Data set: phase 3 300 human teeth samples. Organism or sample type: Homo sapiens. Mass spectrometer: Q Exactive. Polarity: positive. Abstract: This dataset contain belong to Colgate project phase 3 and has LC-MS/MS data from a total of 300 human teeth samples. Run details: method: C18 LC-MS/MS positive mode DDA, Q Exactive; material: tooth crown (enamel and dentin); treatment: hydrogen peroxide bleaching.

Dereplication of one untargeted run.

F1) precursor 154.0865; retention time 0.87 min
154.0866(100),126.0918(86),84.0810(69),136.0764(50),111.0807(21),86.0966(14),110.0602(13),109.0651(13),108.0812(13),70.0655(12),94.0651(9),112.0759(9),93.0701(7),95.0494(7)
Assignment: Ion formula C8H12NO2+; adduct and structure open. Confidence 0.99.
Peaks: 70.0655 C4H8N+; 84.0810 C5H10N+; 93.0701 C7H9+; 94.0651 C6H8N+; 95.0494 C6H7O+; 108.0812 C7H10N+; 109.0651 C7H9O+; 110.0602 C6H8NO+; 111.0807 C7H11O+; 112.0759 C6H10NO+; 126.0918 C7H12NO+; 136.0764 C8H10NO+; 154.0866 C8H12NO2+ (precursor)

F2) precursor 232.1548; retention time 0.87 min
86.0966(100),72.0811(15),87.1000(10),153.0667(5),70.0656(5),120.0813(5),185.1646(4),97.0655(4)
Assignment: Ion formula C11H22NO4+; adduct and structure open. Confidence 1.00.
Peaks: 70.0656 C4H8N+; 72.0811 C4H10N+; 86.0966 C5H12N+; 97.0655 C6H9O+; 120.0813 C8H10N+

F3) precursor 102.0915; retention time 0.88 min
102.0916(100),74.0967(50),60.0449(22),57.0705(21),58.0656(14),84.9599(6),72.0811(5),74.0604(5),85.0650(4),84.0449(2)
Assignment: Best ion formula, uncertain: C5H12NO+. Confidence 0.84.
Peaks: 57.0705 C4H9+; 58.0656 C3H8N+; 60.0449 C2H6NO+; 72.0811 C4H10N+; 74.0604 C3H8NO+; 74.0967 C4H12N+; 85.0650 C5H9O+; 102.0916 C5H12NO+ (precursor)

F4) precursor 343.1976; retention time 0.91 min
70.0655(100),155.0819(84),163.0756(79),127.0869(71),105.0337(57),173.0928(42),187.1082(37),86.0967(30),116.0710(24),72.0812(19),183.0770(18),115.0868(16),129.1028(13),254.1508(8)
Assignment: Likely formula C15H26N4O5 ([M+H]+, ion C15H27N4O5+). Likely class: Polypeptides. Confidence 0.98.
Peaks: 70.0655 C4H8N+; 72.0812 C4H10N+; 86.0967 C5H12N+; 105.0337 C7H5O+; 115.0868 C5H11N2O+; 116.0710 C5H10NO2+; 127.0869 C6H11N2O+; 129.1028 C6H13N2O+; 155.0819 C7H11N2O2+; 163.0756 C10H11O2+; 173.0928 C7H13N2O3+; 183.0770 C8H11N2O3+; 187.1082 C8H15N2O3+; 254.1508 C12H20N3O3+

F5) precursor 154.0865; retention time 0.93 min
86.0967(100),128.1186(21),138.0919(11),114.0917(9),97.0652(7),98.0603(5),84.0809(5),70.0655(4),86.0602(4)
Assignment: Ion formula C8H12NO2+; adduct and structure open. Confidence 0.96.
Peaks: 70.0655 C4H8N+; 84.0809 C5H10N+; 86.0602 C4H8NO+; 97.0652 C6H9O+; 98.0603 C5H8NO+
